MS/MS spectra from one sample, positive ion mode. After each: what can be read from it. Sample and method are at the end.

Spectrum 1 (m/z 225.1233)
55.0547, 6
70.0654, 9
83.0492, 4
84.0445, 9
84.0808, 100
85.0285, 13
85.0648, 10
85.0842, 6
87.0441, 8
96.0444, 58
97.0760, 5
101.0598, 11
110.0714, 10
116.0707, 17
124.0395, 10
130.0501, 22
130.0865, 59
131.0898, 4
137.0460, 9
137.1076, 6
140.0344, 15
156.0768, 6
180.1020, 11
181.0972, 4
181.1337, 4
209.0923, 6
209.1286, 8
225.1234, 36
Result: The ion is C11H17N2O3+. Class: Carboxylic acids and derivatives. Estimated probability 0.99. It comes off at 0.3 min.
Fragment ions: 225.1234: precursor; 209.0923: C10H13N2O3+ (CH4 lost); 180.1020: C10H14NO2+ (CH3NO lost); 140.0344: C6H6NO3+ (C5H11N lost); 137.1076: C8H13N2+ (C3H4O3 lost); 130.0865: C6H12NO2+ (C5H5NO lost); 130.0501: C5H8NO3+ (C6H9N lost); 124.0395: C6H6NO2+; 116.0707: C5H10NO2+; 101.0598: C5H9O2+; 97.0760: C5H9N2+; 96.0444: C5H6NO+; 87.0441: C4H7O2+; 85.0648: C5H9O+; 85.0285: C4H5O2+; 84.0808: C5H10N+; 84.0445: C4H6NO+; 70.0654: C4H8N+; 55.0547: C4H7+
Possible structures for C11H17N2O3 [M]+ (probability): 2-amino-6-(3-hydroxypyridin-1-ium-1-yl)hexanoic acid, NC(CCCC[n+]1cccc(O)c1)C(=O)O: 30%; not listed: 70%

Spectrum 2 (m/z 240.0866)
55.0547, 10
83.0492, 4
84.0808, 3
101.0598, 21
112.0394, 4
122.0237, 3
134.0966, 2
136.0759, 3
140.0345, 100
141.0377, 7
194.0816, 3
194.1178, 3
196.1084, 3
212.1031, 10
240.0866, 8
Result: Ion C11H14NO5+, likely [M+H]+ of C11H13NO5; structure open. Estimated probability 0.97. It comes off at 0.4 min.
Fragment ions: 240.0866: precursor; 140.0345: C6H6NO3+; 112.0394: C5H6NO2+; 101.0598: C5H9O2+; 55.0547: C4H7+

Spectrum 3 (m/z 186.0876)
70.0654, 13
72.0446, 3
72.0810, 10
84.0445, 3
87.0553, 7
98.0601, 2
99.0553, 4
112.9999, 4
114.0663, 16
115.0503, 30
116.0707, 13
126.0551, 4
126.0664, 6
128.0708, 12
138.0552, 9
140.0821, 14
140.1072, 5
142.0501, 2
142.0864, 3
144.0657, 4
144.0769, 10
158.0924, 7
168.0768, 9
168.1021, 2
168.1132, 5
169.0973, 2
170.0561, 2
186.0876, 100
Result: Tentative composition C7H12N3O3+. Estimated probability 0.59. It comes off at 0.3 min.
Fragment ions: 186.0876: precursor; 170.0561: C6H8N3O3+ (CH4 lost); 168.0768: C7H10N3O2+ (H2O lost); 158.0924: C6H12N3O2+ (CO lost); 144.0769: C5H10N3O2+ (C2H2O lost); 144.0657: C6H10NO3+ (CH2N2 lost); 142.0501: C6H8NO3+ (CH4N2 lost); 140.0821: C6H10N3O+ (CH2O2 lost); 128.0708: C6H10NO2+ (CH2N2O lost); 126.0664: C5H8N3O+ (C2H4O2 lost); 126.0551: C6H8NO2+ (CH4N2O lost); 116.0707: C5H10NO2+ (C2H2N2O lost); 115.0503: C4H7N2O2+ (C3H5NO lost); 114.0663: C4H8N3O+ (C3H4O2 lost); 99.0553: C4H7N2O+ (C3H5NO2 lost); 98.0601: C5H8NO+ (C2H4N2O2 lost); 87.0553: C3H7N2O+ (C4H5NO2 lost); 84.0445: C4H6NO+; 72.0810: C4H10N+; 72.0446: C3H6NO+; 70.0654: C4H8N+

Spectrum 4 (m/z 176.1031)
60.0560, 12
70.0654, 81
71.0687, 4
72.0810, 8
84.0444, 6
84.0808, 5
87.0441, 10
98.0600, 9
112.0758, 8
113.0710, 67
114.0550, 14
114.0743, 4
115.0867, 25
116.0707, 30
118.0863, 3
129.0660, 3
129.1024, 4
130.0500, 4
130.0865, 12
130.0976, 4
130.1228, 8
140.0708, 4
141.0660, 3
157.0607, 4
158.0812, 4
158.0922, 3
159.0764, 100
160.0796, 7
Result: Level 3: C6H13N3O3 | [M+H]+ | Citrulline or isomer | NC(=O)NCCCC(N)C(=O)O. It comes off at 0.3 min.
Fragment ions: 159.0764: C6H11N2O3+ (NH3 lost); 141.0660: C6H9N2O2+ (H2O + NH3 lost); 130.0976: C5H12N3O+ (CH2O2 lost); 116.0707: C5H10NO2+ (CH4N2O lost); 115.0867: C5H11N2O+ (CH3NO2 lost); 114.0550: C5H8NO2+ (CH6N2O lost); 113.0710: C5H9N2O+ (CH5NO2 lost); 70.0654: C4H8N+

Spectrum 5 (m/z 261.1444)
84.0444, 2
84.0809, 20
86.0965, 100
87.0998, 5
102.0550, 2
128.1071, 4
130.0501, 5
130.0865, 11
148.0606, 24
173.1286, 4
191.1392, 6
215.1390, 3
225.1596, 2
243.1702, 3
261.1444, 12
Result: Level 3: C11H20N2O5 | [M+H]+ | Leu-Glu or isomer | CC(C)CC(N)C(=O)NC(CCC(=O)O)C(=O)O. It comes off at 0.4 min.
Fragment ions: 261.1444: precursor; 215.1390: C10H19N2O3+ (CH2O2 lost); 148.0606: C5H10NO4+; 130.0865: C6H12NO2+; 130.0501: C5H8NO3+; 102.0550: C4H8NO2+; 86.0965: C5H12N+; 84.0809: C5H10N+; 84.0444: C4H6NO+

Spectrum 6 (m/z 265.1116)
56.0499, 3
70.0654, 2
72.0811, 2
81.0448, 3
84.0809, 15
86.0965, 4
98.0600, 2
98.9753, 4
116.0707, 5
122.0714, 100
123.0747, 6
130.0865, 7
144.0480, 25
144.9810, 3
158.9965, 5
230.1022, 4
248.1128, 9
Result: The ion is C12H17N4OS+. Estimated probability 1.00. It comes off at 0.2 min.
Fragment ions: 144.0480: C6H10NOS+; 122.0714: C6H8N3+; 84.0809: C5H10N+

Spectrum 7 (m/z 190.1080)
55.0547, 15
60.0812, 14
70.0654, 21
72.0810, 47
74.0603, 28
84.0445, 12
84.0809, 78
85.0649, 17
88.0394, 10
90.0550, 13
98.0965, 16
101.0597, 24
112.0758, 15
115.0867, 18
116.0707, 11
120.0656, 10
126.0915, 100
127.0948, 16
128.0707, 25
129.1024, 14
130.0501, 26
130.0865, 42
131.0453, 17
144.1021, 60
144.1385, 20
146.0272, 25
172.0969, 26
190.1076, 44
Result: The ion is C8H16NO4+. Class: Carboxylic acids and derivatives. Estimated probability 1.00. It comes off at 0.3 min.
Fragment ions: 190.1076: precursor; 172.0969: C8H14NO3+ (H2O lost); 144.1021: C7H14NO2+ (CH2O2 lost); 130.0865: C6H12NO2+ (C2H4O2 lost); 130.0501: C5H8NO3+ (C3H8O lost); 128.0707: C6H10NO2+ (C2H6O2 lost); 126.0915: C7H12NO+ (CH2O2 + H2O lost); 120.0656: C4H10NO3+ (C4H6O lost); 116.0707: C5H10NO2+ (C3H6O2 lost); 112.0758: C6H10NO+ (C2H6O3 lost); 101.0597: C5H9O2+ (C3H7NO2 lost); 98.0965: C6H12N+ (C2H4O4 lost); 90.0550: C3H8NO2+; 88.0394: C3H6NO2+; 85.0649: C5H9O+; 84.0809: C5H10N+; 84.0445: C4H6NO+; 74.0603: C3H8NO+; 72.0810: C4H10N+; 70.0654: C4H8N+; 60.0812: C3H10N+; 55.0547: C4H7+

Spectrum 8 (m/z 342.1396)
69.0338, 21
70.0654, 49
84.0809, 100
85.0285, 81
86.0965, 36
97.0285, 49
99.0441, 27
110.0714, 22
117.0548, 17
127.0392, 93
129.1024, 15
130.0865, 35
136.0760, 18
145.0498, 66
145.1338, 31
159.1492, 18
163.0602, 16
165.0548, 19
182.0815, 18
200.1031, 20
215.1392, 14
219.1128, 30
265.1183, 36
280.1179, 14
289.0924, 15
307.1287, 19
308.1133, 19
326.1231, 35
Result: The ion is C12H24NO10+. Estimated probability 1.00. It comes off at 0.3 min.
Fragment ions: 289.0924: C12H17O8+ (2 H2O + NH3 lost); 182.0815: C9H12NO3+; 165.0548: C9H9O3+; 163.0602: C6H11O5+; 145.0498: C6H9O4+; 127.0392: C6H7O3+; 117.0548: C5H9O3+; 99.0441: C5H7O2+; 97.0285: C5H5O2+; 85.0285: C4H5O2+; 69.0338: C4H5O+

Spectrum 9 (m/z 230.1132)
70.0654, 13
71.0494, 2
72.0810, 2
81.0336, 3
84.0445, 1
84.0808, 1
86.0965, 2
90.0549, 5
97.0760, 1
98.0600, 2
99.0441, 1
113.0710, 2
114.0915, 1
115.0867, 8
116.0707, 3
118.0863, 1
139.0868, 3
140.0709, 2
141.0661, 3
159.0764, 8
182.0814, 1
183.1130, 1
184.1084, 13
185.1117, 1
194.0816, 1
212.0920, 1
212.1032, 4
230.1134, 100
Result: Ion C9H16N3O4+, likely [M+H]+ of C9H15N3O4; structure open. Estimated probability 0.75. It comes off at 0.4 min.
Fragment ions: 230.1134: precursor; 212.1032: C9H14N3O3+ (H2O lost); 184.1084: C8H14N3O2+ (CH2O2 lost); 159.0764: C6H11N2O3+ (C3H5NO lost); 141.0661: C6H9N2O2+ (C3H7NO2 lost); 140.0709: C7H10NO2+ (C2H6N2O2 lost); 139.0868: C7H11N2O+ (C2H5NO3 lost); 118.0863: C5H12NO2+; 116.0707: C5H10NO2+; 115.0867: C5H11N2O+; 114.0915: C6H12NO+; 113.0710: C5H9N2O+; 99.0441: C5H7O2+; 98.0600: C5H8NO+; 97.0760: C5H9N2+; 90.0549: C3H8NO2+; 86.0965: C5H12N+; 84.0808: C5H10N+; 84.0445: C4H6NO+; 81.0336: C5H5O+; 72.0810: C4H10N+; 71.0494: C4H7O+; 70.0654: C4H8N+

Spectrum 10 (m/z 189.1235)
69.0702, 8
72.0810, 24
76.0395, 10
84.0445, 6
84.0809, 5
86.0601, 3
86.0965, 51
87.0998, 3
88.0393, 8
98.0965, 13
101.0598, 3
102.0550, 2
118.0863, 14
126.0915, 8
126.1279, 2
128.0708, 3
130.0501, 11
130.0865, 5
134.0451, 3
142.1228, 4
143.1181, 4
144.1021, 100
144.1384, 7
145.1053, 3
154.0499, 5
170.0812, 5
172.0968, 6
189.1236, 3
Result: Ion C8H17N2O3+, likely [M+H]+ of C8H16N2O3; structure open. Estimated probability 0.95. It comes off at 0.4 min.
Fragment ions: 189.1236: precursor; 172.0968: C8H14NO3+ (NH3 lost); 144.1021: C7H14NO2+ (CH3NO lost); 143.1181: C7H15N2O+ (CH2O2 lost); 130.0865: C6H12NO2+ (C2H5NO lost); 130.0501: C5H8NO3+ (C3H9N lost); 126.0915: C7H12NO+ (CH5NO2 lost); 118.0863: C5H12NO2+ (C3H5NO lost); 98.0965: C6H12N+ (C2H5NO3 lost); 88.0393: C3H6NO2+; 86.0965: C5H12N+; 84.0809: C5H10N+; 84.0445: C4H6NO+; 76.0395: C2H6NO2+; 72.0810: C4H10N+; 69.0702: C5H9+
Possible structures for C8H16N2O3 [M+H]+ (probability): Ala-Val, CC(N)C(=O)NC(C(=O)O)C(C)C: 14%; 2-(3-aminopropanoylamino)-3-methylbutanoic acid, CC(C)C(NC(=O)CCN)C(=O)O: 4%; not listed: 82%

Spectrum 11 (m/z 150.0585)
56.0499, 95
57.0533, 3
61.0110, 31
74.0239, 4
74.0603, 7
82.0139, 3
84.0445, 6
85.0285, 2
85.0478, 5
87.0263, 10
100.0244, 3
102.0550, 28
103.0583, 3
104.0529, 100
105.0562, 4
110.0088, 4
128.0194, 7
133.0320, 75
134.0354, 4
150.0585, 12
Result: [M+H]+, C5H11NO2S, CSCCC(N)C(=O)O, Methionine [level 2]. It comes off at 0.3 min.
Fragment ions: 150.0585: precursor; 133.0320: C5H9O2S+ (NH3 lost); 104.0529: C4H10NS+ (CH2O2 lost); 102.0550: C4H8NO2+ (CH4S lost); 87.0263: C4H7S+ (CH5NO2 lost); 85.0285: C4H5O2+ (CH7NS lost); 84.0445: C4H6NO+ (CH6OS lost); 74.0603: C3H8NO+ (C2H4OS lost); 74.0239: C2H4NO2+ (C3H8S lost); 61.0110: C2H5S+ (C3H7NO2 lost); 56.0499: C3H6N+ (C2H6O2S lost)

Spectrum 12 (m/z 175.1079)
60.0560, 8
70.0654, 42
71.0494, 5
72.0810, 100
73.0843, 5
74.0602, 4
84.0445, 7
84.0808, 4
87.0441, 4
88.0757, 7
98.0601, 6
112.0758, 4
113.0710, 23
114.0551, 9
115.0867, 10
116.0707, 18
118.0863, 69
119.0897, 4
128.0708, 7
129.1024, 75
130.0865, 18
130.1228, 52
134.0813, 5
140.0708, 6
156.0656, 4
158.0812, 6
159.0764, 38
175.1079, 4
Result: C7H14N2O3, [M+H]+: Gly-Val or an isomer (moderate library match). CC(C)C(NC(=O)CN)C(=O)O. It comes off at 0.4 min.
Fragment ions: 175.1079: precursor; 159.0764: C6H11N2O3+ (CH4 lost); 130.0865: C6H12NO2+ (CH3NO lost); 129.1024: C6H13N2O+ (CH2O2 lost); 128.0708: C6H10NO2+ (CH5NO lost); 118.0863: C5H12NO2+ (C2H3NO lost); 116.0707: C5H10NO2+ (C2H5NO lost); 115.0867: C5H11N2O+ (C2H4O2 lost); 114.0551: C5H8NO2+ (C2H7NO lost); 113.0710: C5H9N2O+ (C2H6O2 lost); 98.0601: C5H8NO+ (C2H7NO2 lost); 87.0441: C4H7O2+ (C3H8N2O lost); 84.0808: C5H10N+ (C2H5NO3 lost); 84.0445: C4H6NO+ (C3H9NO2 lost); 72.0810: C4H10N+; 70.0654: C4H8N+

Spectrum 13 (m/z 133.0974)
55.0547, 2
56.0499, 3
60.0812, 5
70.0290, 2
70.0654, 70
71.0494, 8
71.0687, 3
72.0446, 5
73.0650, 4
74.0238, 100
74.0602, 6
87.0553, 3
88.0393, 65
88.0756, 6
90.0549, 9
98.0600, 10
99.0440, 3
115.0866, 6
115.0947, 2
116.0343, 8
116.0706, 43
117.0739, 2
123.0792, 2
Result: The ion is C5H13N2O2+. Estimated probability 1.00. It comes off at 0.2 min.
Fragment ions: 116.0706: C5H10NO2+ (NH3 lost); 115.0866: C5H11N2O+ (H2O lost); 98.0600: C5H8NO+ (H2O + NH3 lost); 90.0549: C3H8NO2+ (C2H5N lost); 88.0756: C4H10NO+ (CH3NO lost); 88.0393: C3H6NO2+ (C2H7N lost); 74.0602: C3H8NO+ (C2H5NO lost); 74.0238: C2H4NO2+ (C3H9N lost); 72.0446: C3H6NO+ (C2H7NO lost); 71.0494: C4H7O+ (CH6N2O lost); 70.0654: C4H8N+ (CH5NO2 lost); 60.0812: C3H10N+ (C2H3NO2 lost)

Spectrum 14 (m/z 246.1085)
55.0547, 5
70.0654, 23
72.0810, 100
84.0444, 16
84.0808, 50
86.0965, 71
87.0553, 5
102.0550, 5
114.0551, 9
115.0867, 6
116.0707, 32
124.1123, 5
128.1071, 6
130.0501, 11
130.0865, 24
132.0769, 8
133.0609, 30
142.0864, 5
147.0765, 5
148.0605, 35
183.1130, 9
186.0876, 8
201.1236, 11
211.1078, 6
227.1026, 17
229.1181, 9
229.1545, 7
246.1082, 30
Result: The ion is C9H16N3O5+. Estimated probability 0.96. It comes off at 0.3 min.
Fragment ions: 246.1082: precursor; 186.0876: C7H12N3O3+ (C2H4O2 lost); 148.0605: C5H10NO4+ (C4H6N2O lost); 147.0765: C5H11N2O3+ (C4H5NO2 lost); 142.0864: C7H12NO2+; 133.0609: C4H9N2O3+; 132.0769: C4H10N3O2+; 130.0865: C6H12NO2+; 130.0501: C5H8NO3+; 128.1071: C7H14NO+; 124.1123: C8H14N+; 116.0707: C5H10NO2+; 115.0867: C5H11N2O+; 114.0551: C5H8NO2+; 102.0550: C4H8NO2+; 87.0553: C3H7N2O+; 86.0965: C5H12N+; 84.0808: C5H10N+; 84.0444: C4H6NO+; 72.0810: C4H10N+; 70.0654: C4H8N+; 55.0547: C4H7+

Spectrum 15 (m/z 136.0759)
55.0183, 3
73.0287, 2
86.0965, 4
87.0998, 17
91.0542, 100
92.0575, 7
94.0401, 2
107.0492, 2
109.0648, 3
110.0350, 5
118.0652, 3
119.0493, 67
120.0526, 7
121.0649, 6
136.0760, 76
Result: The ion is C8H10NO+. May be an in-source fragment. Estimated probability 1.00. It comes off at 0.4 min.
Fragment ions: 136.0760: precursor; 119.0493: C8H7O+ (NH3 lost); 91.0542: C7H7+ (CH3NO lost)

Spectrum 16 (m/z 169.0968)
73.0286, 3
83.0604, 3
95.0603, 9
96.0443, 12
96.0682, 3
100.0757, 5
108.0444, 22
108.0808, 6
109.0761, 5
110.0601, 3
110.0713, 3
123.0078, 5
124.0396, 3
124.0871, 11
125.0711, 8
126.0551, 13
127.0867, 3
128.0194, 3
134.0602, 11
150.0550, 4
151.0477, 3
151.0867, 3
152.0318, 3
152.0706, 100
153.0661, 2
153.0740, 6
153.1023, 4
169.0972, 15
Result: The ion is C8H13N2O2+. Estimated probability 1.00. It comes off at 0.2 min.
Fragment ions: 169.0972: precursor; 152.0706: C8H10NO2+ (NH3 lost); 134.0602: C8H8NO+ (H2O + NH3 lost); 126.0551: C6H8NO2+ (C2H5N lost); 125.0711: C6H9N2O+ (C2H4O lost); 109.0761: C6H9N2+ (C2H4O2 lost); 108.0808: C7H10N+ (CH3NO2 lost); 108.0444: C6H6NO+ (C2H7NO lost); 100.0757: C5H10NO+ (C3H3NO lost); 96.0443: C5H6NO+ (C3H7NO lost); 95.0603: C5H7N2+ (C3H6O2 lost)

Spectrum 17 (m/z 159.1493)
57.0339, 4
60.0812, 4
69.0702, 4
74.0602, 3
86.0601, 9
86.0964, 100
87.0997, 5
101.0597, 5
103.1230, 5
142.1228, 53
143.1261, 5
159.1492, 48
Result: Putatively C3:0 Cadaverine (C8H18N2O, [M+H]+): CCC(=O)NCCCCCN. It comes off at 0.3 min.
Fragment ions: 159.1492: precursor; 142.1228: C8H16NO+ (NH3 lost); 103.1230: C5H15N2+ (piece *NCCCCCN); 86.0964: C5H12N+ (piece *CCCCCN); 86.0601: C4H8NO+ (piece *CNC(=O)CC); 74.0602: C3H8NO+ (C5H11N lost); 69.0702: C5H9+ (C3H10N2O lost); 60.0812: C3H10N+ (C5H9NO lost); 57.0339: C3H5O+

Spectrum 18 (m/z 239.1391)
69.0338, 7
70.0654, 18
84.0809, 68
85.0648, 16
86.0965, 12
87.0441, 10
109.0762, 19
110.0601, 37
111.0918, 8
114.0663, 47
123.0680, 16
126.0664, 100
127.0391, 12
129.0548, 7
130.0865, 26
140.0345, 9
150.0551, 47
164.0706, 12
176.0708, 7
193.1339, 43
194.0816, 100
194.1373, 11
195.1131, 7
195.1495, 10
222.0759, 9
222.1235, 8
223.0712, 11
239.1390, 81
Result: The ion is C12H19N2O3+. Estimated probability 0.94. It comes off at 0.3 min.
Fragment ions: 239.1390: precursor; 195.1495: C11H19N2O+ (CO2 lost); 195.1131: C10H15N2O2+ (C2H4O lost); 194.0816: C10H12NO3+ (C2H7N lost); 193.1339: C11H17N2O+ (CH2O2 lost); 176.0708: C10H10NO2+ (C2H9NO lost); 164.0706: C9H10NO2+ (C3H9NO lost); 150.0551: C8H8NO2+ (C4H11NO lost); 140.0345: C6H6NO3+ (C6H13N lost); 130.0865: C6H12NO2+; 129.0548: C6H9O3+; 127.0391: C6H7O3+; 123.0680: C7H9NO+•; 111.0918: C6H11N2+; 110.0601: C6H8NO+; 109.0762: C6H9N2+; 87.0441: C4H7O2+; 86.0965: C5H12N+; 85.0648: C5H9O+; 84.0809: C5H10N+; 70.0654: C4H8N+; 69.0338: C4H5O+

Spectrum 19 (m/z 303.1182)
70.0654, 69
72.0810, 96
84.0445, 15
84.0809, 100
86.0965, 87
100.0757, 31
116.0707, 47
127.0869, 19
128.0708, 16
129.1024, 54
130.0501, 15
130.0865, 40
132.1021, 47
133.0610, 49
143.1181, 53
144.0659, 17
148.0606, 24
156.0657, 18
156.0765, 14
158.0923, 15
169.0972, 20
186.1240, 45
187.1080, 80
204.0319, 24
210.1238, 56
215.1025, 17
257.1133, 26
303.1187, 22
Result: Formula C12H18N2O7 ([M+H]+), rings plus double bonds: 5. No structure assigned. It comes off at 0.3 min.
Fragment ions: 303.1187: precursor; 257.1133: C11H17N2O5+ (CH2O2 lost); 215.1025: C9H15N2O4+ (C3H4O3 lost); 187.1080: C8H15N2O3+; 169.0972: C8H13N2O2+; 156.0657: C7H10NO3+; 148.0606: C5H10NO4+; 144.0659: C6H10NO3+; 143.1181: C7H15N2O+; 133.0610: C4H9N2O3+; 132.1021: C6H14NO2+; 130.0865: C6H12NO2+; 130.0501: C5H8NO3+; 129.1024: C6H13N2O+; 128.0708: C6H10NO2+; 127.0869: C6H11N2O+; 116.0707: C5H10NO2+; 100.0757: C5H10NO+; 86.0965: C5H12N+; 84.0809: C5H10N+; 84.0445: C4H6NO+; 72.0810: C4H10N+; 70.0654: C4H8N+

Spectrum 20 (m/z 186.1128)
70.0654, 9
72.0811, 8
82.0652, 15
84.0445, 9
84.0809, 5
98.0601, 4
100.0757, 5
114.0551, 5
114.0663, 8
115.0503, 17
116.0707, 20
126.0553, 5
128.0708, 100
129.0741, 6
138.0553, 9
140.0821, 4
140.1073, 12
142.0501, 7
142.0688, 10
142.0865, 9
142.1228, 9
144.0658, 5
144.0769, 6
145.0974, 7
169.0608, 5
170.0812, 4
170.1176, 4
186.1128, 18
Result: The ion is C9H16NO3+. Class: Carboxylic acids and derivatives. Estimated probability 1.00. It comes off at 0.3 min.
Fragment ions: 186.1128: precursor; 144.0658: C6H10NO3+ (C3H6 lost); 142.1228: C8H16NO+ (CO2 lost); 142.0865: C7H12NO2+ (C2H4O lost); 142.0501: C6H8NO3+ (C3H8 lost); 140.1073: C8H14NO+ (CH2O2 lost); 138.0553: C7H8NO2+ (C2H8O lost); 128.0708: C6H10NO2+ (C3H6O lost); 126.0553: C6H8NO2+ (C3H8O lost); 116.0707: C5H10NO2+ (C4H6O lost); 114.0551: C5H8NO2+ (C4H8O lost); 100.0757: C5H10NO+ (C4H6O2 lost); 84.0809: C5H10N+; 84.0445: C4H6NO+; 82.0652: C5H8N+; 72.0811: C4H10N+; 70.0654: C4H8N+

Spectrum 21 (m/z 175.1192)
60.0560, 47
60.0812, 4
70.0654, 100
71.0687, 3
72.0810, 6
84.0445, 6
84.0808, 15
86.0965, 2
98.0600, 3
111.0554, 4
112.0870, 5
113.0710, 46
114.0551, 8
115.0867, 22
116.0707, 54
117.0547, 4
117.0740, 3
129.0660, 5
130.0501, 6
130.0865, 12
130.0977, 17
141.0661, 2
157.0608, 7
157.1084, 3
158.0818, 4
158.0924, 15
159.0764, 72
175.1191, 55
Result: The ion is C6H15N4O2+. Estimated probability 1.00. It comes off at 0.2 min.
Fragment ions: 175.1191: precursor; 158.0924: C6H12N3O2+ (NH3 lost); 130.0977: C5H12N3O+ (CH3NO lost); 129.0660: C5H9N2O2+ (CH6N2 lost); 116.0707: C5H10NO2+ (CH5N3 lost); 115.0867: C5H11N2O+ (CH4N2O lost); 114.0551: C5H8NO2+ (CH7N3 lost); 113.0710: C5H9N2O+ (CH6N2O lost); 112.0870: C5H10N3+ (CH5NO2 lost); 84.0808: C5H10N+ (CH5N3O2 lost); 84.0445: C4H6NO+ (C2H9N3O lost); 72.0810: C4H10N+; 70.0654: C4H8N+

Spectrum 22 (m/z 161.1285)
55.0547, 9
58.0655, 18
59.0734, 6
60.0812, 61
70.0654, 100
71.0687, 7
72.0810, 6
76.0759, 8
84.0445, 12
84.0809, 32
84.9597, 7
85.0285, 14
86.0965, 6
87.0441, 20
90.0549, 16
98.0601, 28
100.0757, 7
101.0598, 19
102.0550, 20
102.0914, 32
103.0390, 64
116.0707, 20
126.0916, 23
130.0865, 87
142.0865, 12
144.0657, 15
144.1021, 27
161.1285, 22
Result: The ion is C7H17N2O2+. Estimated probability 1.00. It comes off at 0.2 min.
Fragment ions: 161.1285: precursor; 144.1021: C7H14NO2+ (NH3 lost); 130.0865: C6H12NO2+ (CH5N lost); 126.0916: C7H12NO+ (H2O + NH3 lost); 116.0707: C5H10NO2+ (C2H7N lost); 102.0914: C5H12NO+ (C2H5NO lost); 102.0550: C4H8NO2+ (C3H9N lost); 101.0598: C5H9O2+ (C2H8N2 lost); 100.0757: C5H10NO+ (C2H7NO lost); 98.0601: C5H8NO+ (C2H9NO lost); 90.0549: C3H8NO2+ (C4H9N lost); 87.0441: C4H7O2+ (C3H10N2 lost); 86.0965: C5H12N+ (C2H5NO2 lost); 85.0285: C4H5O2+ (C3H12N2 lost); 84.0809: C5H10N+ (C2H7NO2 lost); 84.0445: C4H6NO+ (C3H11NO lost); 76.0759: C3H10NO+ (C4H7NO lost); 72.0810: C4H10N+ (C3H7NO2 lost); 70.0654: C4H8N+ (C3H9NO2 lost); 60.0812: C3H10N+; 58.0655: C3H8N+; 55.0547: C4H7+

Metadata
Organism or sample type: Homo sapiens
Instrument: Q Exactive
Preparation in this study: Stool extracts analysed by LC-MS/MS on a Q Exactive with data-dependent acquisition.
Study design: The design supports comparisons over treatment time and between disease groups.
Material: feces
Clinical group: Crohn's disease
Time: week 3
Title: Untargeted Metabolomics Samples UCSD
Keywords: untargeted metabolomics, LCMS
